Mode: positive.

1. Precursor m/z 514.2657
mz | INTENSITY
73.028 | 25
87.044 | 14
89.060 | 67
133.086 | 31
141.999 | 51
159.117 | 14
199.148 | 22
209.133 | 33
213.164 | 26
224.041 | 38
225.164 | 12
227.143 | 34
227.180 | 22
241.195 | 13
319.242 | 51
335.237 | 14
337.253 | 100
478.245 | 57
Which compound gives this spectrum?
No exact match. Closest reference: Taurocholic acid, CC(CCC(=O)NCCS(=O)(=O)O)C1CCC2C3C(O)CC4CC(O)CCC4(C)C3CC(O)C12C ([M+H-H2O]+ 498.2884), shifted by +15.9772 (+S -O). Ion formula C26H44NO5S2+. The link is tentative. It comes off at 435 s.
Fragment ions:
  478.245: C26H40NO3S2+ (loss of 2 H2O)
  337.253: C24H33O+
  319.242: C24H31+
  241.195: C18H25+
  227.180: C17H23+
  227.143: C16H19O+
  225.164: C17H21+
  224.041: C7H14NO3S2+
  213.164: C16H21+
  209.133: C16H17+
  199.148: C15H19+
  159.117: C12H15+
  141.999: C2H8NO2S2+

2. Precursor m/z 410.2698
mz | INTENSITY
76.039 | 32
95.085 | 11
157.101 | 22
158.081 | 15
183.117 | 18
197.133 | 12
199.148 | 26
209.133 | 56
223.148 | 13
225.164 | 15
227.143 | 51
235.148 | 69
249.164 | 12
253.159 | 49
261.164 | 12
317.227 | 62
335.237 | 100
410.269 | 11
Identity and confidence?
Tentative composition C26H36NO3+. Estimated probability 0.77. It comes off at 437 s.
Fragment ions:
  410.269: C26H36NO3+ (precursor)
  335.237: C24H31O+ (loss of C2H5NO2)
  317.227: C24H29+ (loss of C2H7NO3)
  261.164: C20H21+
  253.159: C18H21O+
  249.164: C19H21+
  235.148: C18H19+
  227.143: C16H19O+
  225.164: C17H21+
  223.148: C17H19+
  209.133: C16H17+
  199.148: C15H19+
  197.133: C15H17+
  183.117: C14H15+
  158.081: C7H12NO3+
  157.101: C12H13+
  95.085: C7H11+
  76.039: C2H6NO2+

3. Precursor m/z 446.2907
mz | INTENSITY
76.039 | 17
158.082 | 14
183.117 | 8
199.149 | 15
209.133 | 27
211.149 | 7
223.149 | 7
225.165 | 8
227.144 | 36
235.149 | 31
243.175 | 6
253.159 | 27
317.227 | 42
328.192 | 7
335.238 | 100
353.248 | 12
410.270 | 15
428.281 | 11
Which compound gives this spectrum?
The ion is C26H40NO5+. Class: Steroids and steroid derivatives. Estimated probability 0.99. It comes off at 437 s.
Fragment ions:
  428.281: C26H38NO4+ (loss of H2O)
  410.270: C26H36NO3+ (loss of 2 H2O)
  353.248: C24H33O2+ (loss of C2H7NO3)
  335.238: C24H31O+
  328.192: C20H26NO3+
  317.227: C24H29+
  253.159: C18H21O+
  243.175: C17H23O+
  235.149: C18H19+
  227.144: C16H19O+
  225.165: C17H21+
  223.149: C17H19+
  211.149: C16H19+
  209.133: C16H17+
  199.149: C15H19+
  183.117: C14H15+
  158.082: C7H12NO3+
  76.039: C2H6NO2+

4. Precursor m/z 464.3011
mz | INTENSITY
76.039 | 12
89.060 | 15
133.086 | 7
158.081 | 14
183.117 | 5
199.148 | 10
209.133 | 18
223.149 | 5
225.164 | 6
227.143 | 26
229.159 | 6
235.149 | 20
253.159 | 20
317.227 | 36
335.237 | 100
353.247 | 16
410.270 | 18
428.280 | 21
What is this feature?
The ion is C26H42NO6+. Class: Steroids and steroid derivatives. Estimated probability 1.00. It comes off at 438 s.
Fragment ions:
  428.280: C26H38NO4+ (loss of 2 H2O)
  410.270: C26H36NO3+ (loss of 3 H2O)
  353.247: C24H33O2+
  335.237: C24H31O+
  317.227: C24H29+
  253.159: C18H21O+
  235.149: C18H19+
  229.159: C16H21O+
  227.143: C16H19O+
  225.164: C17H21+
  223.149: C17H19+
  209.133: C16H17+
  199.148: C15H19+
  183.117: C14H15+
  158.081: C7H12NO3+
  76.039: C2H6NO2+

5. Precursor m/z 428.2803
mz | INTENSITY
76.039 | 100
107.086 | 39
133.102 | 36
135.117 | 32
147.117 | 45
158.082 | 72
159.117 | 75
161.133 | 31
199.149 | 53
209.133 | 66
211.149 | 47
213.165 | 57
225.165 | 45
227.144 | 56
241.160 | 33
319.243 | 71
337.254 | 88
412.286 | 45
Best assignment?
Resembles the [M+H-2H2O]+ spectrum of glycocholic acid (CC(CCC(=O)NCC(=O)O)C1CCC2C3C(O)CC4CC(O)CCC4(C)C3CC(O)C12C, m/z 430.2952); the precursor differs by -H2. Ion formula C26H38NO4+. The link is tentative. Co-elutes with scan 4, which gives this ion as a fragment: possibly formed in the source. It comes off at 440 s.
Fragment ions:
  337.254: C24H33O+ (loss of C2H5NO3)
  319.243: C24H31+
  241.160: C17H21O+
  227.144: C16H19O+
  225.165: C17H21+
  213.165: C16H21+
  211.149: C16H19+
  209.133: C16H17+
  199.149: C15H19+
  161.133: C12H17+
  159.117: C12H15+
  158.082: C7H12NO3+
  147.117: C11H15+
  135.117: C10H15+
  133.102: C10H13+
  107.086: C8H11+
  76.039: C2H6NO2+

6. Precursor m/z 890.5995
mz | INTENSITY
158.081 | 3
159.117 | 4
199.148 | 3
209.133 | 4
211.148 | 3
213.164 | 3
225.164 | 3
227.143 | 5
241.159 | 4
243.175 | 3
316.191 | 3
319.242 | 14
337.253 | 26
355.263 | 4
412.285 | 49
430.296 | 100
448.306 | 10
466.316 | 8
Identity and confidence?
Unknown. It comes off at 441 s.

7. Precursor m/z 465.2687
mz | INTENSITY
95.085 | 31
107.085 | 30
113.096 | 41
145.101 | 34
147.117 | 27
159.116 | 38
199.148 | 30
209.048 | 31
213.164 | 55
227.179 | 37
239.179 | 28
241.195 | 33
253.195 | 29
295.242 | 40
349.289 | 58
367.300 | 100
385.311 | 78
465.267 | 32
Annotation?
Precursor ion composition C26H41O5S+; no structure assigned. It comes off at 446 s.
Fragment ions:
  465.267: C26H41O5S+ (precursor)
  385.311: C26H41O2+ (loss of SO3)
  367.300: C26H39O+ (loss of H2O4S)
  295.242: C22H31+
  253.195: C19H25+
  241.195: C18H25+
  239.179: C18H23+
  227.179: C17H23+
  213.164: C16H21+
  209.048: C7H13O5S+
  199.148: C15H19+
  159.116: C12H15+
  147.117: C11H15+
  145.101: C11H13+
  113.096: C7H13O+
  107.085: C8H11+
  95.085: C7H11+

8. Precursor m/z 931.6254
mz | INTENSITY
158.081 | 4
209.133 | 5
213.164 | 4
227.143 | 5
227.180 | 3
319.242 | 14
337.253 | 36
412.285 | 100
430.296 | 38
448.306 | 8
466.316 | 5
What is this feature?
The ion is C52H87N2O12+. Class: Steroids and steroid derivatives. Estimated probability 1.00. It comes off at 447 s.
Fragment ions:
  466.316: C26H44NO6+
  448.306: C26H42NO5+
  430.296: C26H40NO4+
  412.285: C26H38NO3+
  337.253: C24H33O+
  319.242: C24H31+
  227.143: C16H19O+
  209.133: C16H17+
Ranked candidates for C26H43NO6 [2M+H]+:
  glycocholic acid, CC(CCC(=O)NCC(=O)O)C1CCC2C3C(O)CC4CC(O)CCC4(C)C3CC(O)C12C: 0.30
  CC(CCC(=O)NCC(=O)O)C1CCC2C3(O)CCC4CC(O)CCC4(C)C3CC(O)C12C: 0.08
  glycohyocholic acid, CC(CCC(=O)NCC(=O)O)C1CCC2C3C(O)C(O)C4CC(O)CCC4(C)C3CCC12C: 0.05
  not listed: 0.57

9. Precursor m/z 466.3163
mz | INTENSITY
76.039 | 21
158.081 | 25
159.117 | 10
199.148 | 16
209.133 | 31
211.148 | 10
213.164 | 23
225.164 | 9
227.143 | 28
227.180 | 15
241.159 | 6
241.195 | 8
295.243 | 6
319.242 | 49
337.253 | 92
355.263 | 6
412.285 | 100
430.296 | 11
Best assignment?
[M+H]+, C26H43NO6, C1C(O)CCC2(C)C1CC(O)C1C2CC(O)C2(C)C(C(C)CCC(=O)NCC(=O)O)CCC12, glycocholic acid [level 2]. Class: Steroids and steroid derivatives. It comes off at 447 s.
Fragment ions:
  430.296: C26H40NO4+ (loss of 2 H2O)
  412.285: C26H38NO3+ (loss of 3 H2O)
  355.263: C24H35O2+
  337.253: C24H33O+
  319.242: C24H31+
  241.195: C18H25+
  227.180: C17H23+
  227.143: C16H19O+
  225.164: C17H21+
  213.164: C16H21+
  211.148: C16H19+
  209.133: C16H17+
  199.148: C15H19+
  159.117: C12H15+
  158.081: C7H12NO3+ (*C(C)CCC(=O)NCC(=O)O)
  76.039: C2H6NO2+

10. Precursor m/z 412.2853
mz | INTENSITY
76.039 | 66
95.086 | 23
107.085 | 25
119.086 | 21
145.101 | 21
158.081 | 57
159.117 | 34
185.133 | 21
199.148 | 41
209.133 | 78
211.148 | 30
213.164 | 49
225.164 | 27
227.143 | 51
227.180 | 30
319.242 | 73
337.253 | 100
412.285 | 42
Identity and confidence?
The ion is C26H38NO3+. Class: Steroids and steroid derivatives. Possibly formed in the source. Estimated probability 0.99. It comes off at 447 s.
Fragment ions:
  412.285: C26H38NO3+ (precursor)
  337.253: C24H33O+ (loss of C2H5NO2)
  319.242: C24H31+ (loss of C2H7NO3)
  227.180: C17H23+
  227.143: C16H19O+
  225.164: C17H21+
  213.164: C16H21+
  211.148: C16H19+
  209.133: C16H17+
  199.148: C15H19+
  185.133: C14H17+
  159.117: C12H15+
  158.081: C7H12NO3+
  145.101: C11H13+
  119.086: C9H11+
  107.085: C8H11+
  95.086: C7H11+
  76.039: C2H6NO2+

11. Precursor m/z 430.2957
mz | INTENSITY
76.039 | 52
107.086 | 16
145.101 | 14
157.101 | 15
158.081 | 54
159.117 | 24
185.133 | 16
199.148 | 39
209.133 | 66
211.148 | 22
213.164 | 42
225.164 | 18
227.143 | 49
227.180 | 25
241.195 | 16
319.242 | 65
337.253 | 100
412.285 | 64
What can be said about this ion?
The ion is C26H40NO4+. Class: Steroids and steroid derivatives. Estimated probability 1.00. It comes off at 447 s.
Fragment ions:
  412.285: C26H38NO3+ (loss of H2O)
  337.253: C24H33O+ (loss of C2H7NO3)
  319.242: C24H31+
  241.195: C18H25+
  227.180: C17H23+
  227.143: C16H19O+
  225.164: C17H21+
  213.164: C16H21+
  211.148: C16H19+
  209.133: C16H17+
  199.148: C15H19+
  185.133: C14H17+
  159.117: C12H15+
  158.081: C7H12NO3+
  157.101: C12H13+
  145.101: C11H13+
  107.086: C8H11+
  76.039: C2H6NO2+

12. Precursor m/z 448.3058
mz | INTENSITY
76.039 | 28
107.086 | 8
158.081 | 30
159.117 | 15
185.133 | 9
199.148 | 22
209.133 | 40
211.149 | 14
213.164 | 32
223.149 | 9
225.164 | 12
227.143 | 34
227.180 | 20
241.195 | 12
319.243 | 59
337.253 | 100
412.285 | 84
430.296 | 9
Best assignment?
The ion is C26H42NO5+. Class: Steroids and steroid derivatives. Estimated probability 1.00. It comes off at 447 s.
Fragment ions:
  430.296: C26H40NO4+ (loss of H2O)
  412.285: C26H38NO3+ (loss of 2 H2O)
  337.253: C24H33O+
  319.243: C24H31+
  241.195: C18H25+
  227.180: C17H23+
  227.143: C16H19O+
  225.164: C17H21+
  223.149: C17H19+
  213.164: C16H21+
  211.149: C16H19+
  209.133: C16H17+
  199.148: C15H19+
  185.133: C14H17+
  159.117: C12H15+
  158.081: C7H12NO3+
  107.086: C8H11+
  76.039: C2H6NO2+

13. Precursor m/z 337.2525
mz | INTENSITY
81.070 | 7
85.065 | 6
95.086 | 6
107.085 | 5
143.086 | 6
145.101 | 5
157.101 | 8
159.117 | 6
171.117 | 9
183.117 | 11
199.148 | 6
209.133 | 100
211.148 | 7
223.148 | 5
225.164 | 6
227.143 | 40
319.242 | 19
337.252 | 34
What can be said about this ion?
Tentative composition C24H33O+. Possibly formed in the source. Estimated probability 0.84. It comes off at 447 s.
Fragment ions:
  337.252: C24H33O+ (precursor)
  319.242: C24H31+ (loss of H2O)
  227.143: C16H19O+
  225.164: C17H21+
  223.148: C17H19+
  211.148: C16H19+
  209.133: C16H17+
  199.148: C15H19+
  183.117: C14H15+
  171.117: C13H15+
  159.117: C12H15+
  157.101: C12H13+
  145.101: C11H13+
  143.086: C11H11+
  107.085: C8H11+
  95.086: C7H11+
  85.065: C5H9O+
  81.070: C6H9+

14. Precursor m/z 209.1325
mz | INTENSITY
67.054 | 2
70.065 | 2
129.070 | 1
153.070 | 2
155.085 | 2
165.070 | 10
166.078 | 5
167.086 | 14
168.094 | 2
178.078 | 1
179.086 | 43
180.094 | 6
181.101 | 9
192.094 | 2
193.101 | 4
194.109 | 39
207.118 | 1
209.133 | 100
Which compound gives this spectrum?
The ion is C16H17+. Possibly formed in the source. Estimated probability 0.99. It comes off at 448 s.
Fragment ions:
  209.133: C16H17+ (precursor)
  194.109: C15H14+•
  193.101: C15H13+ (loss of CH4)
  181.101: C14H13+ (loss of C2H4)
  180.094: C14H12+•
  179.086: C14H11+ (loss of C2H6)
  167.086: C13H11+ (loss of C3H6)
  166.078: C13H10+•
  165.070: C13H9+ (loss of C3H8)
  153.070: C12H9+ (loss of C4H8)

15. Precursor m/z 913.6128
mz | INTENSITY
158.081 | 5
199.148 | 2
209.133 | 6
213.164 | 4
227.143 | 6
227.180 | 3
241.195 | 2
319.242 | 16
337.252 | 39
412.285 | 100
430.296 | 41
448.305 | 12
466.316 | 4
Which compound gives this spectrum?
The ion is C52H85N2O11+. Estimated probability 0.94. It comes off at 449 s.
Fragment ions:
  466.316: C26H44NO6+
  448.305: C26H42NO5+
  430.296: C26H40NO4+
  412.285: C26H38NO3+
  337.252: C24H33O+
  319.242: C24H31+
  227.143: C16H19O+
  213.164: C16H21+
  209.133: C16H17+
  158.081: C7H12NO3+

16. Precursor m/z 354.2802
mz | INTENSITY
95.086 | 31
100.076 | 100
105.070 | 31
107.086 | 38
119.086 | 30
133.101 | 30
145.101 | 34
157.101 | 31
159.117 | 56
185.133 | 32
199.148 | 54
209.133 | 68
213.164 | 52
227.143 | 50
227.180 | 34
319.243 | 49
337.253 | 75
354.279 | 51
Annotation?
The ion is C24H36NO+. Class: Steroids and steroid derivatives. Estimated probability 0.92. It comes off at 451 s.
Fragment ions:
  354.279: C24H36NO+ (precursor)
  337.253: C24H33O+ (loss of NH3)
  319.243: C24H31+ (loss of H2O + NH3)
  227.180: C17H23+
  227.143: C16H19O+
  213.164: C16H21+
  209.133: C16H17+
  199.148: C15H19+
  185.133: C14H17+
  159.117: C12H15+
  157.101: C12H13+
  145.101: C11H13+
  133.101: C10H13+
  119.086: C9H11+
  107.086: C8H11+
  105.070: C8H9+
  100.076: C5H10NO+
  95.086: C7H11+

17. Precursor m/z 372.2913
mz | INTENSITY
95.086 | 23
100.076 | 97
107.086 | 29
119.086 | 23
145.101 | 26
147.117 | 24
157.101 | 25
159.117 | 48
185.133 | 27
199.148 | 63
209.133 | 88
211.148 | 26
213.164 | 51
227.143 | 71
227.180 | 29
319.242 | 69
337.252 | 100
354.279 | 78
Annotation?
The ion is C24H38NO2+. Class: Steroids and steroid derivatives. Estimated probability 1.00. It comes off at 452 s.
Fragment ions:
  354.279: C24H36NO+ (loss of H2O)
  337.252: C24H33O+ (loss of H2O + NH3)
  319.242: C24H31+ (loss of 2 H2O + NH3)
  227.180: C17H23+
  227.143: C16H19O+
  213.164: C16H21+
  211.148: C16H19+
  199.148: C15H19+
  185.133: C14H17+
  159.117: C12H15+
  157.101: C12H13+
  147.117: C11H15+
  145.101: C11H13+
  119.086: C9H11+
  107.086: C8H11+
  100.076: C5H10NO+
  95.086: C7H11+

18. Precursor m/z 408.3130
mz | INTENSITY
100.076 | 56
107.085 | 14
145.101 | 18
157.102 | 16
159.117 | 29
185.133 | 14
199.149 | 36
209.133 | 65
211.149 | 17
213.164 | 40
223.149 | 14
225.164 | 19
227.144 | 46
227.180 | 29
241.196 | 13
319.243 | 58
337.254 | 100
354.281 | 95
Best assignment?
Level 3: related to the [M+H]+ ion of glycocholic acid, CC(CCC(=O)NCC(=O)O)C1CCC2C3C(O)CC4CC(O)CCC4(C)C3CC(O)C12C, with -C2H2O2 (-58.0055 Da). Ion C24H42NO4+, neutral C24H41NO4. The formula is firmer than the structure. It comes off at 452 s.
Fragment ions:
  354.281: C24H36NO+ (loss of 3 H2O)
  337.254: C24H33O+ (loss of H9NO3)
  319.243: C24H31+ (loss of H11NO4)
  223.149: C17H19+
  213.164: C16H21+
  211.149: C16H19+
  209.133: C16H17+
  199.149: C15H19+
  185.133: C14H17+
  159.117: C12H15+
  157.102: C12H13+
  145.101: C11H13+
  107.085: C8H11+
  100.076: C5H10NO+

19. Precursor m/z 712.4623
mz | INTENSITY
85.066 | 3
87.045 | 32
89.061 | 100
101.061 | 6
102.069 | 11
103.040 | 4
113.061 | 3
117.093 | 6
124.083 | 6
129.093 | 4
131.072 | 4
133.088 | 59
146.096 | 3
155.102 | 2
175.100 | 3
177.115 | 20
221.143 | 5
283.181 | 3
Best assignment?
Not annotated. It comes off at 456 s.

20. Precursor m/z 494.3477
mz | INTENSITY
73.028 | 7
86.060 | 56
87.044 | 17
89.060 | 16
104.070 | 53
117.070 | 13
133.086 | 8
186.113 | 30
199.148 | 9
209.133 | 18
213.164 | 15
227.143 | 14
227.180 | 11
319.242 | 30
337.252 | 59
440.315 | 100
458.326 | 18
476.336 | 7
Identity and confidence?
The ion is C28H48NO6+. Class: Steroids and steroid derivatives. Estimated probability 1.00. It comes off at 457 s.
Fragment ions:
  476.336: C28H46NO5+ (loss of H2O)
  458.326: C28H44NO4+ (loss of 2 H2O)
  440.315: C28H42NO3+ (loss of 3 H2O)
  227.180: C17H23+
  227.143: C16H19O+
  213.164: C16H21+
  209.133: C16H17+
  199.148: C15H19+
  186.113: C9H16NO3+
  117.070: C9H9+
  104.070: C4H10NO2+
  87.044: C4H7O2+
  86.060: C4H8NO+
  73.028: C3H5O2+

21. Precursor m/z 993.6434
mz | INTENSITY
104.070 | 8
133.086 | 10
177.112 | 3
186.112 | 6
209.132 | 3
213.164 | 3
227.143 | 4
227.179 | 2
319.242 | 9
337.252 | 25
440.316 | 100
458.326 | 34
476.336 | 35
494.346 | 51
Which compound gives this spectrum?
No annotation. It comes off at 457 s.

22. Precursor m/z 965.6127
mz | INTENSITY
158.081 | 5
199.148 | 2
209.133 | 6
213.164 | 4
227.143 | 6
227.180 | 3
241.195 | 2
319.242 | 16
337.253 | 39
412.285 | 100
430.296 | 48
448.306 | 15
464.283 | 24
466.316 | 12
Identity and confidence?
No confident match or formula. It comes off at 457 s.

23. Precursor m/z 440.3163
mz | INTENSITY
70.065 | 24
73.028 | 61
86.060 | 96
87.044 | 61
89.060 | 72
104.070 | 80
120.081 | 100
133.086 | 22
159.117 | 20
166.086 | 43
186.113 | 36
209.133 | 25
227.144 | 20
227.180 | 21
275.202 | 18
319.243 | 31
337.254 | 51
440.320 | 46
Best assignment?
The ion is C28H42NO3+. Class: Steroids and steroid derivatives. Estimated probability 0.99. Possibly an in-source product of scan 20. It comes off at 457 s.
Fragment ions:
  440.320: C28H42NO3+ (precursor)
  337.254: C24H33O+
  319.243: C24H31+
  227.180: C17H23+
  227.144: C16H19O+
  209.133: C16H17+
  186.113: C9H16NO3+
  166.086: C9H12NO2+
  159.117: C12H15+
  120.081: C8H10N+
  104.070: C4H10NO2+
  87.044: C4H7O2+
  86.060: C4H8NO+
  73.028: C3H5O2+
  70.065: C4H8N+

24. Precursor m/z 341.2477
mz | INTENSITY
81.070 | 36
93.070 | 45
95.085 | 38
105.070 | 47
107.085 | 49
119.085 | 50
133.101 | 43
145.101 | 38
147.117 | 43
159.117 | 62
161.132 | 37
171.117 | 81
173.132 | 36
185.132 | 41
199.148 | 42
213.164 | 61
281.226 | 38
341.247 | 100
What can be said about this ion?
The ion is C23H33O2+. Class: Steroids and steroid derivatives. Estimated probability 1.00. It comes off at 458 s.
Fragment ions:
  341.247: C23H33O2+ (precursor)
  281.226: C21H29+ (loss of C2H4O2)
  213.164: C16H21+
  199.148: C15H19+
  185.132: C14H17+
  173.132: C13H17+
  171.117: C13H15+
  161.132: C12H17+
  159.117: C12H15+
  147.117: C11H15+
  145.101: C11H13+
  133.101: C10H13+
  119.085: C9H11+
  107.085: C8H11+
  105.070: C8H9+
  95.085: C7H11+
  93.070: C7H9+
  81.070: C6H9+

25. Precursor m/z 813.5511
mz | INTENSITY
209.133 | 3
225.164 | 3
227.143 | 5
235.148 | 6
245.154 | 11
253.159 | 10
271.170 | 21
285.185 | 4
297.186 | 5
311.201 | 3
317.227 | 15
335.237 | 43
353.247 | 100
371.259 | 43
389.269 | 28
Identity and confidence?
The ion is C48H77O10+. Class: Steroids and steroid derivatives. Estimated probability 1.00. It comes off at 462 s.
Fragment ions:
  389.269: C24H37O4+
  371.259: C24H35O3+
  353.247: C24H33O2+
  335.237: C24H31O+
  317.227: C24H29+
  297.186: C20H25O2+
  285.185: C19H25O2+
  271.170: C18H23O2+
  253.159: C18H21O+
  245.154: C16H21O2+
  235.148: C18H19+
  227.143: C16H19O+
Ranked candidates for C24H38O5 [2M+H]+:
  3-alpha-7-beta-12-keto, CC(CCC(=O)O)C1CCC2C3C(O)CC4CC(O)CCC4(C)C3CC(=O)C12C: 0.30
  not listed: 0.70

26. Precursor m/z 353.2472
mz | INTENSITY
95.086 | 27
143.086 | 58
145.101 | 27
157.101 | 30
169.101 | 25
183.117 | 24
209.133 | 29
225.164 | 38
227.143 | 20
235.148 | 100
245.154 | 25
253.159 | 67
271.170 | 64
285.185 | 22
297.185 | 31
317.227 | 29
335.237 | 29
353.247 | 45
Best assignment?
The ion is C24H33O2+. Class: Steroids and steroid derivatives. Estimated probability 0.99. It comes off at 463 s.
Fragment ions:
  353.247: C24H33O2+ (precursor)
  335.237: C24H31O+ (loss of H2O)
  317.227: C24H29+ (loss of 2 H2O)
  297.185: C20H25O2+ (loss of C4H8)
  285.185: C19H25O2+ (loss of C5H8)
  271.170: C18H23O2+ (loss of C6H10)
  253.159: C18H21O+
  245.154: C16H21O2+
  235.148: C18H19+
  227.143: C16H19O+
  225.164: C17H21+
  209.133: C16H17+
  183.117: C14H15+
  169.101: C13H13+
  157.101: C12H13+
  145.101: C11H13+
  143.086: C11H11+
  95.086: C7H11+

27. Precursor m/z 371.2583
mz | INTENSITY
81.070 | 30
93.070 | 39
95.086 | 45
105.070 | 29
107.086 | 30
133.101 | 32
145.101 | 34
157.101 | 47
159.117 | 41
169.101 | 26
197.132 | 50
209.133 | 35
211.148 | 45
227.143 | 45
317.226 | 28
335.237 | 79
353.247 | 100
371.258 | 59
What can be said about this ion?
The ion is C24H35O3+. Class: Steroids and steroid derivatives. Estimated probability 1.00. It comes off at 463 s.
Fragment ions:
  371.258: C24H35O3+ (precursor)
  353.247: C24H33O2+ (loss of H2O)
  335.237: C24H31O+ (loss of 2 H2O)
  317.226: C24H29+ (loss of 3 H2O)
  227.143: C16H19O+
  211.148: C16H19+
  209.133: C16H17+
  197.132: C15H17+
  169.101: C13H13+
  159.117: C12H15+
  157.101: C12H13+
  145.101: C11H13+
  133.101: C10H13+
  107.086: C8H11+
  105.070: C8H9+
  95.086: C7H11+
  93.070: C7H9+
  81.070: C6H9+

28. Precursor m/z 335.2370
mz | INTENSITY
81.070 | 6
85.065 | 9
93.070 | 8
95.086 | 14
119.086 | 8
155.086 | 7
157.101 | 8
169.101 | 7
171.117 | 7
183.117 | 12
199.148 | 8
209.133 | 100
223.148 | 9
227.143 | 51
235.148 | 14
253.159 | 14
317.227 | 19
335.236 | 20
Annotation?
Tentative composition C24H31O+. Estimated probability 0.85. It comes off at 463 s.
Fragment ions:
  335.236: C24H31O+ (precursor)
  317.227: C24H29+ (loss of H2O)
  253.159: C18H21O+ (loss of C6H10)
  235.148: C18H19+
  227.143: C16H19O+
  223.148: C17H19+
  209.133: C16H17+
  199.148: C15H19+
  183.117: C14H15+
  171.117: C13H15+
  169.101: C13H13+
  157.101: C12H13+
  119.086: C9H11+
  95.086: C7H11+
  93.070: C7H9+
  85.065: C5H9O+
  81.070: C6H9+

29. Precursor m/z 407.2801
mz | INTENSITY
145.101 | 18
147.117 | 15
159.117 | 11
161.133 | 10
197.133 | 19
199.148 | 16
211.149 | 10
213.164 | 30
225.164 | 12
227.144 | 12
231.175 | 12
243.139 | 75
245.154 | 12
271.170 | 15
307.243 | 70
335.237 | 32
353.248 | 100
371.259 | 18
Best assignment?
[M+H]+, C24H38O5, CC(CCC(=O)O)C1CCC2C3C(O)CC4CC(O)CCC4(C)C3CC(=O)C12C, 3-alpha-7-beta-12-keto [level 2]. Class: Lipids and lipid-like molecules / Steroids and steroid derivatives. It comes off at 466 s.
Fragment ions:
  371.259: C24H35O3+ (loss of 2 H2O)
  353.248: C24H33O2+ (loss of 3 H2O)
  335.237: C24H31O+ (loss of H8O4)
  307.243: C23H31+
  245.154: C16H21O2+
  231.175: C16H23O+
  213.164: C16H21+
  211.149: C16H19+
  199.148: C15H19+
  197.133: C15H17+
  161.133: C12H17+
  159.117: C12H15+
  147.117: C11H15+
  145.101: C11H13+

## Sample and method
Sample origin: Burkholderia
Mass spectrometer: Orbitrap ID-X
Method: Orbitrap ID-X LC-MS/MS
Extract: XAD resin
Medium: 2S4G
Study: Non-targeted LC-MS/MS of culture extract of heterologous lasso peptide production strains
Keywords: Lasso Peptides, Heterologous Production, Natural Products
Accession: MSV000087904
